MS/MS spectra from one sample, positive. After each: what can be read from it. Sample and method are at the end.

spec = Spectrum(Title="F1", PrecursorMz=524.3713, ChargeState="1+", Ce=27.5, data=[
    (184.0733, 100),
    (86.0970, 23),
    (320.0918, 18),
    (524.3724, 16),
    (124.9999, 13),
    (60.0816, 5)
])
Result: Ion formula C26H55NO7P+; adduct and structure open. Class: Glycerophospholipids.
Fragment ions: m/z 524.3724 precursor; m/z 184.0733 C5H15NO4P+; m/z 124.9999 C2H6O4P+; m/z 86.0970 C5H12N+; m/z 60.0816 C3H10N+

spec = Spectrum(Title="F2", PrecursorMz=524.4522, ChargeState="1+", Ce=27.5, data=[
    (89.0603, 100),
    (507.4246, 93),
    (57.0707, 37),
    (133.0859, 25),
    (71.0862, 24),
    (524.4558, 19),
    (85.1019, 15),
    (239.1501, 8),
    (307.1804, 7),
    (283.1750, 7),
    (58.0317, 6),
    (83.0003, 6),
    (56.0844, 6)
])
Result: C28H62NO7+; most likely C28H58O7 as [M+NH4]+. No structure assigned.
Candidates for C28H58O7 [M+NH4]+, with the chance of each: CCCCCCCCCCCCCCCCOCCOCCOCCOCCOCCOCCO, p=49%; something else, p=51%
Fragment ions: m/z 524.4558 precursor; m/z 507.4246 C28H59O7+; m/z 283.1750 C12H27O7+; m/z 239.1501 C10H23O6+; m/z 85.1019 C6H13+; m/z 71.0862 C5H11+; m/z 57.0707 C4H9+

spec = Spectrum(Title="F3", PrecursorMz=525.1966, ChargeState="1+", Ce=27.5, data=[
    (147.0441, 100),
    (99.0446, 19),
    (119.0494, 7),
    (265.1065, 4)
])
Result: Ion formula C25H33O12+; adduct and structure open.
Fragment ions: m/z 265.1065 C14H17O5+; m/z 147.0441 C9H7O2+; m/z 119.0494 C8H7O+; m/z 99.0446 C5H7O2+

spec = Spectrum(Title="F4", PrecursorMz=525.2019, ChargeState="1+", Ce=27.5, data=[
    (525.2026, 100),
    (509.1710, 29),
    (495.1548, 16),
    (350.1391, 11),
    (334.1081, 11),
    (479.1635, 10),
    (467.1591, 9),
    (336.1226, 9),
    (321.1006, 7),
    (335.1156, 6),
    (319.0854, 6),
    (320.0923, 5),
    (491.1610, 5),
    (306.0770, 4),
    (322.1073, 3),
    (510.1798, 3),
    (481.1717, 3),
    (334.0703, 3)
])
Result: Ion formula C31H29N2O6+; adduct and structure open.
Fragment ions: m/z 525.2026 precursor; m/z 510.1798 C30H26N2O6+•; m/z 509.1710 C30H25N2O6+; m/z 495.1548 C29H23N2O6+; m/z 491.1610 C30H23N2O5+; m/z 467.1591 C28H23N2O5+; m/z 350.1391 C21H20NO4+; m/z 336.1226 C20H18NO4+; m/z 335.1156 C20H17NO4+•; m/z 334.1081 C20H16NO4+; m/z 334.0703 C19H12NO5+; m/z 322.1073 C19H16NO4+; m/z 321.1006 C19H15NO4+•; m/z 320.0923 C19H14NO4+; m/z 319.0854 C19H13NO4+•; m/z 306.0770 C18H12NO4+

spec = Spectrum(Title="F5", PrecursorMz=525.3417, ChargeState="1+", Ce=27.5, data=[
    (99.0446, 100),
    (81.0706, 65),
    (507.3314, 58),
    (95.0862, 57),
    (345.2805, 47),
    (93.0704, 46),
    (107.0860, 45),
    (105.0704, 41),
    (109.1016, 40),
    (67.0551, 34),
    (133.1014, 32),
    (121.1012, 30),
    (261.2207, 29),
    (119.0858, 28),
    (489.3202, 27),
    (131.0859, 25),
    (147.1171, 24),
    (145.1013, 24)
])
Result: Tentative composition C29H49O8+.
Fragment ions: m/z 507.3314 C29H47O7+; m/z 489.3202 C29H45O6+; m/z 345.2805 C23H37O2+; m/z 261.2207 C18H29O+; m/z 147.1171 C11H15+; m/z 145.1013 C11H13+; m/z 133.1014 C10H13+; m/z 131.0859 C10H11+; m/z 121.1012 C9H13+; m/z 119.0858 C9H11+; m/z 109.1016 C8H13+; m/z 107.0860 C8H11+; m/z 105.0704 C8H9+; m/z 99.0446 C5H7O2+; m/z 95.0862 C7H11+; m/z 93.0704 C7H9+; m/z 81.0706 C6H9+; m/z 67.0551 C5H7+

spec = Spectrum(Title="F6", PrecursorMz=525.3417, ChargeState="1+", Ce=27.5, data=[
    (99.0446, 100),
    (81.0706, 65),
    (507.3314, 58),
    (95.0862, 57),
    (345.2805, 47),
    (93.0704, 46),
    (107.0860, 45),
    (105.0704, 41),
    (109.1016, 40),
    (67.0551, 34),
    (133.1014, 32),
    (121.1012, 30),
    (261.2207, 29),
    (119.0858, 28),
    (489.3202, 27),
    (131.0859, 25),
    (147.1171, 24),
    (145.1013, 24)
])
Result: Tentative composition C29H49O8+.
Fragment ions: m/z 507.3314 C29H47O7+; m/z 489.3202 C29H45O6+; m/z 345.2805 C23H37O2+; m/z 261.2207 C18H29O+; m/z 147.1171 C11H15+; m/z 145.1013 C11H13+; m/z 133.1014 C10H13+; m/z 131.0859 C10H11+; m/z 121.1012 C9H13+; m/z 119.0858 C9H11+; m/z 109.1016 C8H13+; m/z 107.0860 C8H11+; m/z 105.0704 C8H9+; m/z 99.0446 C5H7O2+; m/z 95.0862 C7H11+; m/z 93.0704 C7H9+; m/z 81.0706 C6H9+; m/z 67.0551 C5H7+

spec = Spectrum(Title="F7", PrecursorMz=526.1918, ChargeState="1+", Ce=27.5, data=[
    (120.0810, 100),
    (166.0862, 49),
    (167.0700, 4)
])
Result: Tentative composition C24H32NO12+.
Fragment ions: m/z 167.0700 C9H11O3+; m/z 166.0862 C9H12NO2+; m/z 120.0810 C8H10N+

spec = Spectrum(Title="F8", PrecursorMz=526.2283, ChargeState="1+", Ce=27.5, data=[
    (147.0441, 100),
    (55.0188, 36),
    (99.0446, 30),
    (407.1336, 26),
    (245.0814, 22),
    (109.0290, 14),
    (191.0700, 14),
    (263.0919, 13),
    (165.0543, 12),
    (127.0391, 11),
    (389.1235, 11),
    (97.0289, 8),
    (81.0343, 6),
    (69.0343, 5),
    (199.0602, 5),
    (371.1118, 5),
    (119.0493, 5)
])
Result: C25H36NO11+; most likely C25H32O11 as [M+NH4]+. No structure assigned.
Fragment ions: m/z 407.1336 C20H23O9+; m/z 263.0919 C14H15O5+; m/z 245.0814 C14H13O4+; m/z 199.0602 C9H11O5+; m/z 191.0700 C11H11O3+; m/z 165.0543 C9H9O3+; m/z 147.0441 C9H7O2+; m/z 127.0391 C6H7O3+; m/z 119.0493 C8H7O+; m/z 109.0290 C6H5O2+; m/z 99.0446 C5H7O2+; m/z 97.0289 C5H5O2+; m/z 81.0343 C5H5O+; m/z 69.0343 C4H5O+; m/z 55.0188 C3H3O+

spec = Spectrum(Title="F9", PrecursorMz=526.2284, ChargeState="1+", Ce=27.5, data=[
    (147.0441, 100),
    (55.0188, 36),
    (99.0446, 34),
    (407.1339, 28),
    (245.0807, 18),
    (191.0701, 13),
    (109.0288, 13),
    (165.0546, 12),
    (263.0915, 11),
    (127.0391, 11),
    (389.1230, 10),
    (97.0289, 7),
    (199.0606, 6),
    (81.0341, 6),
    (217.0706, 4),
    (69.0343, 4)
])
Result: C25H36NO11+; most likely C25H32O11 as [M+NH4]+. No structure assigned.
Fragment ions: m/z 407.1339 C20H23O9+; m/z 263.0915 C14H15O5+; m/z 245.0807 C14H13O4+; m/z 217.0706 C9H13O6+; m/z 199.0606 C9H11O5+; m/z 191.0701 C11H11O3+; m/z 165.0546 C9H9O3+; m/z 147.0441 C9H7O2+; m/z 127.0391 C6H7O3+; m/z 109.0288 C6H5O2+; m/z 99.0446 C5H7O2+; m/z 97.0289 C5H5O2+; m/z 81.0341 C5H5O+; m/z 69.0343 C4H5O+; m/z 55.0188 C3H3O+

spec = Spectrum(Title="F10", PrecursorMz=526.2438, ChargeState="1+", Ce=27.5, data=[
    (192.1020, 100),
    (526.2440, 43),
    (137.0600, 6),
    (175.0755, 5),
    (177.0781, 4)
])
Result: Tentative composition C29H36NO8+.
Fragment ions: m/z 526.2440 precursor; m/z 192.1020 C11H14NO2+; m/z 175.0755 C11H11O2+; m/z 137.0600 C8H9O2+

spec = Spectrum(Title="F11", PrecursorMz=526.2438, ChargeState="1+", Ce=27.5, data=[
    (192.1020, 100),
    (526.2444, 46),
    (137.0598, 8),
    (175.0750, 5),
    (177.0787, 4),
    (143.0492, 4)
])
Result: Tentative composition C29H36NO8+.
Fragment ions: m/z 526.2444 precursor; m/z 192.1020 C11H14NO2+; m/z 175.0750 C11H11O2+; m/z 143.0492 C10H7O+; m/z 137.0598 C8H9O2+

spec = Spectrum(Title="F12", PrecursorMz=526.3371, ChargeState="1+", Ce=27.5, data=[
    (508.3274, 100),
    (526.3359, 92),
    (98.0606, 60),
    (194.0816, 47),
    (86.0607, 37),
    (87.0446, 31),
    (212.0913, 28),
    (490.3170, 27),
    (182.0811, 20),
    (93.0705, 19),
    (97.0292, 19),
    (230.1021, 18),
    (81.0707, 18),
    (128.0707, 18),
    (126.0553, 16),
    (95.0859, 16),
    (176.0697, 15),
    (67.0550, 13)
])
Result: Ion formula C28H48NO8+; adduct and structure open.
Fragment ions: m/z 526.3359 precursor; m/z 508.3274 C28H46NO7+; m/z 490.3170 C28H44NO6+; m/z 230.1021 C10H16NO5+; m/z 212.0913 C10H14NO4+; m/z 194.0816 C10H12NO3+; m/z 182.0811 C9H12NO3+; m/z 128.0707 C6H10NO2+; m/z 126.0553 C6H8NO2+; m/z 98.0606 C5H8NO+; m/z 97.0292 C5H5O2+; m/z 95.0859 C7H11+; m/z 93.0705 C7H9+; m/z 87.0446 C4H7O2+; m/z 86.0607 C4H8NO+; m/z 81.0707 C6H9+; m/z 67.0550 C5H7+

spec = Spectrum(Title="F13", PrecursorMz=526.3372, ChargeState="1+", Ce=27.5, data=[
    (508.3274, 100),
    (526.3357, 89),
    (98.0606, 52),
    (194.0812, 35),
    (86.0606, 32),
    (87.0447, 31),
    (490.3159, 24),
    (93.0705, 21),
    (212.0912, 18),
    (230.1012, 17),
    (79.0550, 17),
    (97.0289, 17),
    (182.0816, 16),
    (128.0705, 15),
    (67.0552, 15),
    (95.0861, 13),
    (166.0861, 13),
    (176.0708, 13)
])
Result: Ion formula C28H48NO8+; adduct and structure open.
Fragment ions: m/z 526.3357 precursor; m/z 508.3274 C28H46NO7+; m/z 490.3159 C28H44NO6+; m/z 212.0912 C10H14NO4+; m/z 194.0812 C10H12NO3+; m/z 182.0816 C9H12NO3+; m/z 176.0708 C10H10NO2+; m/z 166.0861 C9H12NO2+; m/z 128.0705 C6H10NO2+; m/z 98.0606 C5H8NO+; m/z 97.0289 C5H5O2+; m/z 95.0861 C7H11+; m/z 93.0705 C7H9+; m/z 87.0447 C4H7O2+; m/z 86.0606 C4H8NO+; m/z 79.0550 C6H7+; m/z 67.0552 C5H7+

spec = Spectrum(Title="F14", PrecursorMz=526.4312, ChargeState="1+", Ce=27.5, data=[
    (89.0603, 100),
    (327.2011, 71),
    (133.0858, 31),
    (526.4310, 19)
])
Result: C27H60NO8+; most likely C27H56O8 as [M+NH4]+. No structure assigned. Class: Organooxygen compounds.
Candidates for C27H56O8 [M+NH4]+, with the chance of each: CCCCCCCCCCCCCOCCOCCOCCOCCOCCOCCOCCO, p=19%; CCCCCCCCCCCC(C)OCCOCCOCCOCCOCCOCCOCCO (in silico), p=10%; something else, p=71%
Fragment ions: m/z 526.4310 precursor; m/z 327.2011 C14H31O8+

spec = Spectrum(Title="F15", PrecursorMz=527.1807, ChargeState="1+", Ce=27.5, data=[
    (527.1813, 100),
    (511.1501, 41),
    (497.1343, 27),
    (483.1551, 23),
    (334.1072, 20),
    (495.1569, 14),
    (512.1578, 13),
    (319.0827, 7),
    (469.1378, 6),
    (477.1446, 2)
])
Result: Ion formula C30H27N2O7+; adduct and structure open.
Fragment ions: m/z 527.1813 precursor; m/z 512.1578 C29H24N2O7+•; m/z 511.1501 C29H23N2O7+; m/z 497.1343 C28H21N2O7+; m/z 495.1569 C29H23N2O6+; m/z 483.1551 C28H23N2O6+; m/z 477.1446 C29H21N2O5+; m/z 469.1378 C27H21N2O6+; m/z 334.1072 C20H16NO4+; m/z 319.0827 C16H15O7+

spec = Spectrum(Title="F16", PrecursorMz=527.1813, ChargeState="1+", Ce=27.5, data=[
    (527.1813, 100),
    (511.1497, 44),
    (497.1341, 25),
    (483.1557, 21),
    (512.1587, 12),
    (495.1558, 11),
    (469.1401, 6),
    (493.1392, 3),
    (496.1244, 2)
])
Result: Ion formula C30H27N2O7+; adduct and structure open.
Fragment ions: m/z 527.1813 precursor; m/z 512.1587 C29H24N2O7+•; m/z 511.1497 C29H23N2O7+; m/z 497.1341 C28H21N2O7+; m/z 495.1558 C29H23N2O6+; m/z 493.1392 C29H21N2O6+; m/z 483.1557 C28H23N2O6+; m/z 469.1401 C27H21N2O6+

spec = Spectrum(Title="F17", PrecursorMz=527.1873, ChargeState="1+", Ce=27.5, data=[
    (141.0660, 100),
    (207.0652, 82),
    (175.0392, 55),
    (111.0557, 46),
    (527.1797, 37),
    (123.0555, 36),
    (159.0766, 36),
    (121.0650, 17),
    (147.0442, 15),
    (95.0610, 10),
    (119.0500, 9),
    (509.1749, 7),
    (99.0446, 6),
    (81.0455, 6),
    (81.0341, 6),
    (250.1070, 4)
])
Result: C23H31N2O12+; most likely C23H30N2O12 as [M+H]+. No structure assigned.
Fragment ions: m/z 509.1749 C23H29N2O11+; m/z 250.1070 C13H16NO4+; m/z 207.0652 C11H11O4+; m/z 175.0392 C10H7O3+; m/z 159.0766 C6H11N2O3+; m/z 147.0442 C9H7O2+; m/z 141.0660 C6H9N2O2+; m/z 123.0555 C6H7N2O+; m/z 121.0650 C8H9O+; m/z 119.0500 C8H7O+; m/z 111.0557 C5H7N2O+; m/z 99.0446 C5H7O2+; m/z 95.0610 C5H7N2+; m/z 81.0455 C4H5N2+; m/z 81.0341 C5H5O+

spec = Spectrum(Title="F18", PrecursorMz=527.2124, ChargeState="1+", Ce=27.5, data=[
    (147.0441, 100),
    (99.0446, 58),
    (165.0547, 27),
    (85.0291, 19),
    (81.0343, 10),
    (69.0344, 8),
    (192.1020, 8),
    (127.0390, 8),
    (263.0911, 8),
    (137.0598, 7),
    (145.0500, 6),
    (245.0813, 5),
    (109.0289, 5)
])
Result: Ion formula C25H35O12+; adduct and structure open.
Fragment ions: m/z 263.0911 C14H15O5+; m/z 245.0813 C14H13O4+; m/z 165.0547 C9H9O3+; m/z 147.0441 C9H7O2+; m/z 145.0500 C6H9O4+; m/z 137.0598 C8H9O2+; m/z 127.0390 C6H7O3+; m/z 109.0289 C6H5O2+; m/z 99.0446 C5H7O2+; m/z 85.0291 C4H5O2+; m/z 81.0343 C5H5O+; m/z 69.0344 C4H5O+

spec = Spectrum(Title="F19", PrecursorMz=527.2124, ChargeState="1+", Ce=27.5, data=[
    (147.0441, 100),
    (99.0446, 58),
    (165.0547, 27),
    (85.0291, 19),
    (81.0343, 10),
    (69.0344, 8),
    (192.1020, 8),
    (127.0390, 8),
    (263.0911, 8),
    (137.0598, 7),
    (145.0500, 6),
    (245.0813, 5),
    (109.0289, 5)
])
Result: Ion formula C25H35O12+; adduct and structure open.
Fragment ions: m/z 263.0911 C14H15O5+; m/z 245.0813 C14H13O4+; m/z 165.0547 C9H9O3+; m/z 147.0441 C9H7O2+; m/z 145.0500 C6H9O4+; m/z 137.0598 C8H9O2+; m/z 127.0390 C6H7O3+; m/z 109.0289 C6H5O2+; m/z 99.0446 C5H7O2+; m/z 85.0291 C4H5O2+; m/z 81.0343 C5H5O+; m/z 69.0344 C4H5O+

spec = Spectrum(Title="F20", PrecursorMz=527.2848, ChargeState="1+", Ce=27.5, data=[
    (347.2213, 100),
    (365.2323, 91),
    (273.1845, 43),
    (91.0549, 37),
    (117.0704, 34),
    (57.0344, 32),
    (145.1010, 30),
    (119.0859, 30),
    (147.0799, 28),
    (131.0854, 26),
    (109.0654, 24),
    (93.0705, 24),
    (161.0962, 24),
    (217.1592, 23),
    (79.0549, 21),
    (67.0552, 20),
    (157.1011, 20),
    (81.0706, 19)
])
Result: Ion formula C27H43O10+; adduct and structure open.
Fragment ions: m/z 365.2323 C21H33O5+; m/z 347.2213 C21H31O4+; m/z 273.1845 C18H25O2+; m/z 217.1592 C15H21O+; m/z 161.0962 C11H13O+; m/z 157.1011 C12H13+; m/z 147.0799 C10H11O+; m/z 145.1010 C11H13+; m/z 131.0854 C10H11+; m/z 119.0859 C9H11+; m/z 117.0704 C9H9+; m/z 109.0654 C7H9O+; m/z 93.0705 C7H9+; m/z 91.0549 C7H7+; m/z 81.0706 C6H9+; m/z 79.0549 C6H7+; m/z 67.0552 C5H7+; m/z 57.0344 C3H5O+

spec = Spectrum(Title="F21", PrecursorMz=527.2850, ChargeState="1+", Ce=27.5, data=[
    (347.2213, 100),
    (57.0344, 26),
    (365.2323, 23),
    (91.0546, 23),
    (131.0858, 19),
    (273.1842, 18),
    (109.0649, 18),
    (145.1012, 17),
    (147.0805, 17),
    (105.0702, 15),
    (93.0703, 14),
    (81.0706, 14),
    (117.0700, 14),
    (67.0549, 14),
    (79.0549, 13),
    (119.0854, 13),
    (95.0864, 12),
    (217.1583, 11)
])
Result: Ion formula C27H43O10+; adduct and structure open.
Fragment ions: m/z 365.2323 C21H33O5+; m/z 347.2213 C21H31O4+; m/z 273.1842 C18H25O2+; m/z 217.1583 C15H21O+; m/z 147.0805 C10H11O+; m/z 145.1012 C11H13+; m/z 131.0858 C10H11+; m/z 119.0854 C9H11+; m/z 117.0700 C9H9+; m/z 109.0649 C7H9O+; m/z 105.0702 C8H9+; m/z 95.0864 C7H11+; m/z 93.0703 C7H9+; m/z 91.0546 C7H7+; m/z 81.0706 C6H9+; m/z 79.0549 C6H7+; m/z 67.0549 C5H7+; m/z 57.0344 C3H5O+

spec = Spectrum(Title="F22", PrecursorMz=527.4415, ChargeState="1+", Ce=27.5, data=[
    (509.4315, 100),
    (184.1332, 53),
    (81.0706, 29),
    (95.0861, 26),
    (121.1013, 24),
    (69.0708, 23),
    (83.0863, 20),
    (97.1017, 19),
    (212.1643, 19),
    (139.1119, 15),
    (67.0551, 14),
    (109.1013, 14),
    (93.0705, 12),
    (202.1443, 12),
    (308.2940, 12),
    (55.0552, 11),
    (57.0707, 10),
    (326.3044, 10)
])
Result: Tentative composition C30H59N2O5+.
Fragment ions: m/z 509.4315 C30H57N2O4+; m/z 326.3044 C20H40NO2+; m/z 308.2940 C20H38NO+; m/z 212.1643 C12H22NO2+; m/z 202.1443 C10H20NO3+; m/z 184.1332 C10H18NO2+; m/z 139.1119 C9H15O+; m/z 121.1013 C9H13+; m/z 109.1013 C8H13+; m/z 97.1017 C7H13+; m/z 95.0861 C7H11+; m/z 93.0705 C7H9+; m/z 83.0863 C6H11+; m/z 81.0706 C6H9+; m/z 69.0708 C5H9+; m/z 67.0551 C5H7+; m/z 57.0707 C4H9+; m/z 55.0552 C4H7+

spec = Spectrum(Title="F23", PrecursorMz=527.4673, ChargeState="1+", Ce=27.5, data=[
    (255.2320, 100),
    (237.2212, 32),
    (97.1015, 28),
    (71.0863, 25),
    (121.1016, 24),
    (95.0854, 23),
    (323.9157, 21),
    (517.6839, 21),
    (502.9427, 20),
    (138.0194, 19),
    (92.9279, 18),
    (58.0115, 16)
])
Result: Ion formula C32H63O5+; adduct and structure open.
Candidates for C32H62O5 [M+H]+, with the chance of each: 2-(2-tetradecanoyloxyethoxy)ethyl tetradecanoate, CCCCCCCCCCCCCC(=O)OCCOCCOC(=O)CCCCCCCCCCCCC, p=14%; 2-(16-hydroxyhexadecanoyloxy)hexadecanoic acid, CCCCCCCCCCCCCCC(OC(=O)CCCCCCCCCCCCCCCO)C(=O)O, p=7%; something else, p=79%
Fragment ions: m/z 255.2320 C16H31O2+; m/z 237.2212 C16H29O+; m/z 121.1016 C9H13+; m/z 97.1015 C7H13+; m/z 95.0854 C7H11+; m/z 71.0863 C5H11+

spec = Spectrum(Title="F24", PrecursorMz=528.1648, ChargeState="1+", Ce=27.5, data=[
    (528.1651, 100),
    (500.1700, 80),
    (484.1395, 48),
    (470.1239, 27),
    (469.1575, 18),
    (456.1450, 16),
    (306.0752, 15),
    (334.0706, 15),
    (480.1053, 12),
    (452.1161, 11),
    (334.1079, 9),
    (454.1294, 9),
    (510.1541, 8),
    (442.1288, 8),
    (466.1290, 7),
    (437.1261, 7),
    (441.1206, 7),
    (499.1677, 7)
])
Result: C30H26NO8+; most likely C30H25NO8 as [M+H]+. No structure assigned.
Fragment ions: m/z 528.1651 precursor; m/z 510.1541 C30H24NO7+; m/z 500.1700 C29H26NO7+; m/z 484.1395 C28H22NO7+; m/z 470.1239 C27H20NO7+; m/z 466.1290 C28H20NO6+; m/z 456.1450 C27H22NO6+; m/z 454.1294 C27H20NO6+; m/z 442.1288 C26H20NO6+; m/z 334.1079 C20H16NO4+; m/z 334.0706 C19H12NO5+; m/z 306.0752 C18H12NO4+

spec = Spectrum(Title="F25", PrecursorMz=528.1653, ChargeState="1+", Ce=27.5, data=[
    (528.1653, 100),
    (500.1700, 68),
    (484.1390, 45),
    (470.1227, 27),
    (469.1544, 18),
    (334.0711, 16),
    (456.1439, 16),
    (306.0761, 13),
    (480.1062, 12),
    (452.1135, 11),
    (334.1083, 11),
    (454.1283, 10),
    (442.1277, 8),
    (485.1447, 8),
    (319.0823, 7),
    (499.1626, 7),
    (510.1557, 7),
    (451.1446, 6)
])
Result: C30H26NO8+; most likely C30H25NO8 as [M+H]+. No structure assigned.
Fragment ions: m/z 528.1653 precursor; m/z 510.1557 C30H24NO7+; m/z 500.1700 C29H26NO7+; m/z 499.1626 C29H25NO7+•; m/z 484.1390 C28H22NO7+; m/z 480.1062 C28H18NO7+; m/z 470.1227 C27H20NO7+; m/z 469.1544 C28H23NO6+•; m/z 456.1439 C27H22NO6+; m/z 454.1283 C27H20NO6+; m/z 452.1135 C27H18NO6+; m/z 442.1277 C26H20NO6+; m/z 334.1083 C20H16NO4+; m/z 334.0711 C19H12NO5+; m/z 319.0823 C16H15O7+; m/z 306.0761 C18H12NO4+

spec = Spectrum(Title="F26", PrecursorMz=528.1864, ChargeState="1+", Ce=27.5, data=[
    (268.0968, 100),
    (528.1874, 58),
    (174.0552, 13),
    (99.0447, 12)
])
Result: Tentative composition C27H30NO10+.
Fragment ions: m/z 528.1874 precursor; m/z 268.0968 C16H14NO3+; m/z 174.0552 C10H8NO2+; m/z 99.0447 C5H7O2+

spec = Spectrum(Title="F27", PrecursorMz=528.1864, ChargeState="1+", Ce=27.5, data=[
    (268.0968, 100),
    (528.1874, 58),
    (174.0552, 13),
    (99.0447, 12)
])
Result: Tentative composition C27H30NO10+.
Fragment ions: m/z 528.1874 precursor; m/z 268.0968 C16H14NO3+; m/z 174.0552 C10H8NO2+; m/z 99.0447 C5H7O2+

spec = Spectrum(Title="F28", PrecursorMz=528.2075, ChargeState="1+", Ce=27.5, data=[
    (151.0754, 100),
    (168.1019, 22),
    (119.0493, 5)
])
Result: Tentative composition C24H34NO12+.
Fragment ions: m/z 168.1019 C9H14NO2+; m/z 151.0754 C9H11O2+; m/z 119.0493 C8H7O+

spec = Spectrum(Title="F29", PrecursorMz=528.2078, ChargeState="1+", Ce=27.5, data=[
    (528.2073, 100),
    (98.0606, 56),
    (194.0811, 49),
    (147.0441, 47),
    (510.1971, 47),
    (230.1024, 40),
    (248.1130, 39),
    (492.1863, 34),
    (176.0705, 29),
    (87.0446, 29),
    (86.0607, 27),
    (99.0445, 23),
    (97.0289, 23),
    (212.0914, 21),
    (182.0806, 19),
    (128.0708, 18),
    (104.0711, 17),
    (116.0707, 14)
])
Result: Ion formula C24H34NO12+; adduct and structure open.
Fragment ions: m/z 528.2073 precursor; m/z 510.1971 C24H32NO11+; m/z 492.1863 C24H30NO10+; m/z 248.1130 C10H18NO6+; m/z 230.1024 C10H16NO5+; m/z 212.0914 C10H14NO4+; m/z 194.0811 C10H12NO3+; m/z 182.0806 C9H12NO3+; m/z 176.0705 C10H10NO2+; m/z 147.0441 C9H7O2+; m/z 128.0708 C6H10NO2+; m/z 116.0707 C5H10NO2+; m/z 104.0711 C4H10NO2+; m/z 99.0445 C5H7O2+; m/z 98.0606 C5H8NO+; m/z 97.0289 C5H5O2+; m/z 87.0446 C4H7O2+; m/z 86.0607 C4H8NO+

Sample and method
Source given for the study: Coptis chinensis
Instrument: Q Exactive
Title: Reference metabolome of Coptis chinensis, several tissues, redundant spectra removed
